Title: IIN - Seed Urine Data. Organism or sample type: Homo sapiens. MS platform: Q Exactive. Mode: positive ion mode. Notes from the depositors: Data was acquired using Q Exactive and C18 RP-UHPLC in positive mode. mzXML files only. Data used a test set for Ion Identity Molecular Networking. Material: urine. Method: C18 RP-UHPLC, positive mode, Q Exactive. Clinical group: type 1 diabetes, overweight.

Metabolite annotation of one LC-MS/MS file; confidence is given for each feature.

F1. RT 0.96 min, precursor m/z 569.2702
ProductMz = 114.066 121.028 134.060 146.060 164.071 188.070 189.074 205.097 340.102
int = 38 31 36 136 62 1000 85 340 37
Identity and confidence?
Unknown.

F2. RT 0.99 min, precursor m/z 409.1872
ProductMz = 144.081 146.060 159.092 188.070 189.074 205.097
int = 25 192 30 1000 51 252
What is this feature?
The ion is C22H25N4O4+. Class: Indoles and derivatives.
Fragment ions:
- 205.097 C11H13N2O2+
- 188.070 C11H10NO2+
- 146.060 C9H8NO+
Chance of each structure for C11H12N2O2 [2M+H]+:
- Tryptophan, NC(Cc1c[nH]c2ccccc12)C(=O)O (0.30)
- something else (0.70)

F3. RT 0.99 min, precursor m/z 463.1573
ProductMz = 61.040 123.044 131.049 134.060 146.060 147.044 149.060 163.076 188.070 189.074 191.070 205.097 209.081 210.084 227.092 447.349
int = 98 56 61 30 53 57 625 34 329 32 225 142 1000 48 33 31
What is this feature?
Not annotated.

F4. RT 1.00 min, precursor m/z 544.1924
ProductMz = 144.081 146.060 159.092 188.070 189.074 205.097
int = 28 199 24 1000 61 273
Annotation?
No confident match or formula.

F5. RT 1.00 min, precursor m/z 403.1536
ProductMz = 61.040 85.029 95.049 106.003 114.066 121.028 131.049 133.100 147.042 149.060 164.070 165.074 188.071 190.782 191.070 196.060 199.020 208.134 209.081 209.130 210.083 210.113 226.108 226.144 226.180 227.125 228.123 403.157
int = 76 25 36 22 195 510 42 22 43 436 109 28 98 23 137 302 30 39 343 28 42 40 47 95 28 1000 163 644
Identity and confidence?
Unknown.

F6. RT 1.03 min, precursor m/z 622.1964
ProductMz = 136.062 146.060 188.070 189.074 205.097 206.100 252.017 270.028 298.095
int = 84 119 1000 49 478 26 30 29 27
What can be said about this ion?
No annotation.

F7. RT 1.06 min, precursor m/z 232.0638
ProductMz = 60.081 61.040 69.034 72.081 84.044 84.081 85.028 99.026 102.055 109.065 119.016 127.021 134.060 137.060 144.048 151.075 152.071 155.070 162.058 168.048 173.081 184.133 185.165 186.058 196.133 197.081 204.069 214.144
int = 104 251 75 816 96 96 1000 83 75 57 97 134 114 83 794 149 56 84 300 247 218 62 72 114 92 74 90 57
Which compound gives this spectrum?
The ion is C9H14NO4S+.
Fragment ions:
- 204.069 C8H14NO3S+ loss of CO
- 186.058 C8H12NO2S+ loss of CH2O2
- 173.081 C8H13O4+ loss of CHNS
- 168.048 C8H10NOS+ loss of CH2O2 + H2O
- 162.058 C6H12NO2S+ loss of C3H2O2
- 155.070 C8H11O3+ loss of CH3NOS
- 152.071 C8H10NO2+ loss of CH4O2S
- 151.075 C9H11O2+ loss of H3NO2S
- 144.048 C6H10NOS+ loss of C3H4O3
- 137.060 C8H9O2+ loss of CH5NO2S
- 134.060 C8H8NO+ loss of CH6O3S
- 127.021 C6H7OS+
- 119.016 C4H7O2S+
- 109.065 C7H9O+
- 102.055 C4H8NO2+
- 99.026 C5H7S+
- 85.028 C4H5O2+
- 84.081 C5H10N+
- 84.044 C4H6NO+
- 72.081 C4H10N+
- 69.034 C4H5O+
- 60.081 C3H10N+
Chance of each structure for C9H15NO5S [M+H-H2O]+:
- CC(=O)NC(CSCC(C)C(=O)O)C(=O)O (0.07)
- CC(=O)NC(CSCCCC(=O)O)C(=O)O (in silico) (0.03)
- something else (0.90)

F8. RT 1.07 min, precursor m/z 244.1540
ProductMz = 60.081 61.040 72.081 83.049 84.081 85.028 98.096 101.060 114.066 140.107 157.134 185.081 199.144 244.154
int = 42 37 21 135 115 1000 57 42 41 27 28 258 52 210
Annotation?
acylcarnitine; CAR 5:1; C12H21NO4; [M+H]+.
Fragment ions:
- 244.154 C12H22NO4+ (precursor)
- 185.081 C9H13O4+ loss of C3H9N
- 101.060 C5H9O2+
- 98.096 C6H12N+
- 85.028 C4H5O2+
- 84.081 C5H10N+
- 83.049 C5H7O+
- 60.081 C3H10N+

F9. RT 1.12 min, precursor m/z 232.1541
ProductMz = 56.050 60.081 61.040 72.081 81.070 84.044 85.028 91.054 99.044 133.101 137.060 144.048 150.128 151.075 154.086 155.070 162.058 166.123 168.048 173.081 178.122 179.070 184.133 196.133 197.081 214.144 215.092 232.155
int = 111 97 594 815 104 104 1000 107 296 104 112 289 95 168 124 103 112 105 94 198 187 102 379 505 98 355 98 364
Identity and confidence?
CAR 4:0, C11H21NO4, [M+H]+; acylcarnitine by its class-specific fragments.
Fragment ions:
- 232.155 C11H22NO4+ (precursor)
- 214.144 C11H20NO3+ loss of H2O
- 196.133 C11H18NO2+ loss of 2 H2O
- 184.133 C10H18NO2+ loss of CH4O2
- 178.122 C11H16NO+ loss of 3 H2O
- 173.081 C8H13O4+ loss of C3H9N
- 166.123 C10H16NO+ loss of CH6O3
- 155.070 C8H11O3+ loss of C3H11NO
- 154.086 C8H12NO2+ loss of C3H10O2
- 151.075 C9H11O2+ loss of C2H11NO2
- 150.128 C10H16N+ loss of CH6O4
- 137.060 C8H9O2+ loss of C3H13NO2
- 133.101 C10H13+ loss of CH9NO4
- 99.044 C5H7O2+
- 91.054 C7H7+
- 85.028 C4H5O2+
- 84.044 C4H6NO+
- 81.070 C6H9+
- 72.081 C4H10N+
- 60.081 C3H10N+
- 56.050 C3H6N+

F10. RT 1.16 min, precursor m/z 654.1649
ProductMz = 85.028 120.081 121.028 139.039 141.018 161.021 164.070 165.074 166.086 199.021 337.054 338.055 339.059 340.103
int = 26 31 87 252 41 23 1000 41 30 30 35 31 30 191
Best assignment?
Unassigned.

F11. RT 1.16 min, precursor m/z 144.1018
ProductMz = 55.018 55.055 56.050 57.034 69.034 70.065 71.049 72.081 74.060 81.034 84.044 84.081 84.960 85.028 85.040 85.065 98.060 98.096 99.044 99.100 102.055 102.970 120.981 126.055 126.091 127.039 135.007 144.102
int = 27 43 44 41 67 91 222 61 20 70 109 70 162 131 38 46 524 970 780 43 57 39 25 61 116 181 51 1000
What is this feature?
The ion is C7H14NO2+.
Fragment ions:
- 144.102 C7H14NO2+ (precursor)
- 126.091 C7H12NO+ loss of H2O
- 102.055 C4H8NO2+ loss of C3H6
- 99.044 C5H7O2+ loss of C2H7N
- 98.096 C6H12N+ loss of CH2O2
- 98.060 C5H8NO+ loss of C2H6O
- 85.065 C5H9O+ loss of C2H5NO
- 85.028 C4H5O2+ loss of C3H9N
- 84.081 C5H10N+ loss of C2H4O2
- 84.044 C4H6NO+ loss of C3H8O
- 81.034 C5H5O+ loss of C2H9NO
- 72.081 C4H10N+ loss of C3H4O2
- 71.049 C4H7O+ loss of C3H7NO
- 70.065 C4H8N+ loss of C3H6O2
- 69.034 C4H5O+ loss of C3H9NO
- 57.034 C3H5O+ loss of C4H9NO
- 56.050 C3H6N+ loss of C4H8O2
- 55.055 C4H7+ loss of C3H7NO2

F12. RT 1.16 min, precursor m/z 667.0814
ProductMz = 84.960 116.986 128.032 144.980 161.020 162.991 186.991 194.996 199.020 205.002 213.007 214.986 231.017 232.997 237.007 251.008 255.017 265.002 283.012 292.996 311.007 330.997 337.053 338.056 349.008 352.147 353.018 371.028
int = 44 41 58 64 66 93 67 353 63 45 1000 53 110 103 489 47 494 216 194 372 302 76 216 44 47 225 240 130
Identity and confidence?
Unassigned.

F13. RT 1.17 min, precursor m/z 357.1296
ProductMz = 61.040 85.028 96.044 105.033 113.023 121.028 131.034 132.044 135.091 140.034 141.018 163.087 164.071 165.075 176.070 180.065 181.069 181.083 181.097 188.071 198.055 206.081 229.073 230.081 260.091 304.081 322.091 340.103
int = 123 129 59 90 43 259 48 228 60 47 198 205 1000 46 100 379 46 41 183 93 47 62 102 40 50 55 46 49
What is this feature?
Ion C15H21N2O8+, likely [M+NH4]+ of C15H17NO8; structure open.
Fragment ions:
- 340.103 C15H18NO8+ loss of NH3
- 322.091 C15H16NO7+ loss of H2O + NH3
- 304.081 C15H14NO6+ loss of 2 H2O + NH3
- 260.091 C14H14NO4+ loss of CH7NO4
- 230.081 C13H12NO3+
- 229.073 C13H11NO3+•
- 206.081 C11H12NO3+
- 198.055 C12H8NO2+
- 188.071 C11H10NO2+
- 181.097 C9H13N2O2+
- 180.065 C9H10NO3+
- 176.070 C10H10NO2+
- 164.071 C9H10NO2+
- 163.087 C9H11N2O+
- 141.018 C6H5O4+
- 140.034 C6H6NO3+
- 135.091 C8H11N2+
- 132.044 C8H6NO+
- 131.034 C5H7O4+
- 121.028 C7H5O2+
- 113.023 C5H5O3+
- 105.033 C7H5O+
- 96.044 C5H6NO+
- 85.028 C4H5O2+
Chance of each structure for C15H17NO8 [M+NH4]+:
- 6-Hydroxy-5-methoxyindole glucuronide, COc1cc2cc[nH]c2cc1OC1OC(C(=O)O)C(O)C(O)C1O (0.10)
- 5-Hydroxy-6-methoxyindole glucuronide, COc1cc2[nH]ccc2cc1OC1OC(C(=O)O)C(O)C(O)C1O (0.04)
- something else (0.86)

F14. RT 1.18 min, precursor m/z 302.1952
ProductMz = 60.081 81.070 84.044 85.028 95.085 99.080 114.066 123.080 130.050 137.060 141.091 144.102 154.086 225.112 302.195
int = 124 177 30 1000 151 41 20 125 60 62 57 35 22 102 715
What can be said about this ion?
[M+H]+ of CAR 8:1;O, C15H27NO5 (rule-based lipid annotation). Only the carbons, unsaturation and extra oxygens of the chain are known.
Fragment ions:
- 302.195 C15H28NO5+ (precursor)
- 225.112 C12H17O4+ loss of C3H11NO
- 141.091 C8H13O2+
- 137.060 C8H9O2+
- 130.050 C5H8NO3+
- 123.080 C8H11O+
- 99.080 C6H11O+
- 95.085 C7H11+
- 85.028 C4H5O2+
- 81.070 C6H9+
- 60.081 C3H10N+

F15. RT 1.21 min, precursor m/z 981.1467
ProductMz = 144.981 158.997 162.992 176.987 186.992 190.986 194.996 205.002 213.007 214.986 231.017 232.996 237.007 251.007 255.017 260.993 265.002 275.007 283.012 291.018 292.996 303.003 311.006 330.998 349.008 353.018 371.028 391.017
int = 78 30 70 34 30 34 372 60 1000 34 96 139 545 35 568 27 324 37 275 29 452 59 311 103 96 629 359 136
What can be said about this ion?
No annotation.

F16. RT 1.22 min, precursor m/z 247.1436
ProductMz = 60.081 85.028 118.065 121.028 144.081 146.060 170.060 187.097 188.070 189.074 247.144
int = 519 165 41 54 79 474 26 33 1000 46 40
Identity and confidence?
Putatively Hypaphorine (C14H18N2O2, [M+H]+): c12ccccc1c(CC(C(=O)[O-])[N+](C)(C)C)c[nH]2. Compound class: Organic acids and derivatives > Carboxylic acids and derivatives.
Fragment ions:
- 247.144 C14H19N2O2+ (precursor)
- 188.070 C11H10NO2+ loss of C3H9N
- 170.060 C11H8NO+ loss of C3H11NO
- 146.060 C9H8NO+
- 144.081 C10H10N+
- 118.065 C8H8N+ from *c1c[nH]c2ccccc12
- 60.081 C3H10N+ protonated trimethylamine

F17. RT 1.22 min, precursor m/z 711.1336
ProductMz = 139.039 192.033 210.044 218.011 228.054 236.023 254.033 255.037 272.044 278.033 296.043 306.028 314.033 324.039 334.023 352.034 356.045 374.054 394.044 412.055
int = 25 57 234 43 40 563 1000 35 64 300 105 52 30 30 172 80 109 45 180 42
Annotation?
Unassigned.

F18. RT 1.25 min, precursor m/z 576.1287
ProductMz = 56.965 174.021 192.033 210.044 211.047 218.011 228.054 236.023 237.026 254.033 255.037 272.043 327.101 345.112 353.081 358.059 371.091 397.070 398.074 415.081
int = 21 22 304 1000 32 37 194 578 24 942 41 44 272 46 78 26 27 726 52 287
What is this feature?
Not annotated.

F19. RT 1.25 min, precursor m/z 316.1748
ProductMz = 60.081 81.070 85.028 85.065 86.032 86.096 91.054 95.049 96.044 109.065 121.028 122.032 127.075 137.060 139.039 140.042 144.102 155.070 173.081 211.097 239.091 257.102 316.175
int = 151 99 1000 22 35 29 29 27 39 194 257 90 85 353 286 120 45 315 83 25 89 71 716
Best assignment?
Fragments are those of a acylcarnitine. Mass fits CAR 8:2;O2, C15H25NO6, as [M+H]+.
Fragment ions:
- 316.175 C15H26NO6+ (precursor)
- 257.102 C12H17O6+ loss of C3H9N
- 239.091 C12H15O5+ loss of C3H11NO
- 173.081 C8H13O4+
- 155.070 C8H11O3+
- 144.102 C7H14NO2+
- 139.039 C7H7O3+
- 137.060 C8H9O2+
- 127.075 C7H11O2+
- 121.028 C7H5O2+
- 109.065 C7H9O+
- 85.028 C4H5O2+
- 81.070 C6H9+
- 60.081 C3H10N+

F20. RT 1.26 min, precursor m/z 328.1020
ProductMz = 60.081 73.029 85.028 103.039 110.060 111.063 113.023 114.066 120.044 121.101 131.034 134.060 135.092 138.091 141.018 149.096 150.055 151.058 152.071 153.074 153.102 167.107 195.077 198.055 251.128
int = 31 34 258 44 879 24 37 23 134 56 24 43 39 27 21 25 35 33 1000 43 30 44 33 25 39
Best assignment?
C14H17NO8, [M+H]+: Acetaminophen glucuronide or an isomer (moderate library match). CC(=O)Nc1ccc(OC2OC(C(=O)O)C(O)C(O)C2O)cc1. Compound class: Organic oxygen compounds > Organooxygen compounds.
Fragment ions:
- 152.071 C8H10NO2+
- 141.018 C6H5O4+
- 134.060 C8H8NO+
- 113.023 C5H5O3+
- 110.060 C6H8NO+
- 85.028 C4H5O2+
- 73.029 C3H5O2+

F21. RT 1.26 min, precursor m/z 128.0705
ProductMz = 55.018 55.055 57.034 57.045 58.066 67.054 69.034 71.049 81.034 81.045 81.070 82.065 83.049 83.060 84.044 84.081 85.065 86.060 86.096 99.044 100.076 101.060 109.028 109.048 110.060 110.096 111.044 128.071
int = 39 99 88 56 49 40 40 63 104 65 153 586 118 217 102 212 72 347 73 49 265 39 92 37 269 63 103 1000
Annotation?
The ion is C6H10NO2+.
Fragment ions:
- 128.071 C6H10NO2+ (precursor)
- 111.044 C6H7O2+ loss of NH3
- 110.060 C6H8NO+ loss of H2O
- 101.060 C5H9O2+ loss of HCN
- 100.076 C5H10NO+ loss of CO
- 99.044 C5H7O2+ loss of CH3N
- 86.060 C4H8NO+ loss of C2H2O
- 85.065 C5H9O+ loss of HNCO
- 84.081 C5H10N+ loss of CO2
- 84.044 C4H6NO+ loss of C2H4O
- 83.049 C5H7O+ loss of CH3NO
- 82.065 C5H8N+ loss of CH2O2
- 81.034 C5H5O+ loss of CH5NO
- 71.049 C4H7O+ loss of C2H3NO
- 69.034 C4H5O+ loss of C2H5NO
- 67.054 C5H7+ loss of CH3NO2
- 58.066 C3H8N+ loss of C3H2O2
- 57.034 C3H5O+ loss of C3H5NO
- 55.055 C4H7+ loss of C2H3NO2
- 55.018 C3H3O+ loss of C3H7NO

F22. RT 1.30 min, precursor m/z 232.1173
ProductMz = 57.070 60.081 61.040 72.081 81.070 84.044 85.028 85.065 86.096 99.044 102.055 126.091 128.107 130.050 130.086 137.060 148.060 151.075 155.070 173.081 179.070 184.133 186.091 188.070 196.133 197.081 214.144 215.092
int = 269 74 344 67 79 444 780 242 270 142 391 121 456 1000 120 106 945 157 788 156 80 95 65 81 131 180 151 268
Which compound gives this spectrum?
Ion C10H18NO5+, likely [M+H]+ of C10H17NO5; structure open. Class: Carboxylic acids and derivatives.
Fragment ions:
- 215.092 C10H15O5+ loss of NH3
- 197.081 C10H13O4+ loss of H2O + NH3
- 179.070 C10H11O3+ loss of 2 H2O + NH3
- 173.081 C8H13O4+ loss of C2H5NO
- 155.070 C8H11O3+ loss of C2H7NO2
- 151.075 C9H11O2+ loss of CH7NO3
- 148.060 C5H10NO4+ loss of C5H8O
- 137.060 C8H9O2+ loss of C2H9NO3
- 130.086 C6H12NO2+
- 130.050 C5H8NO3+
- 128.107 C7H14NO+
- 126.091 C7H12NO+
- 102.055 C4H8NO2+
- 99.044 C5H7O2+
- 86.096 C5H12N+
- 85.065 C5H9O+
- 85.028 C4H5O2+
- 84.044 C4H6NO+
- 81.070 C6H9+
- 72.081 C4H10N+
- 60.081 C3H10N+
- 57.070 C4H9+
Chance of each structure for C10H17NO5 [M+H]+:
- CC(C)CC(=O)NC(CCC(=O)O)C(=O)O (0.11)
- something else (0.89)
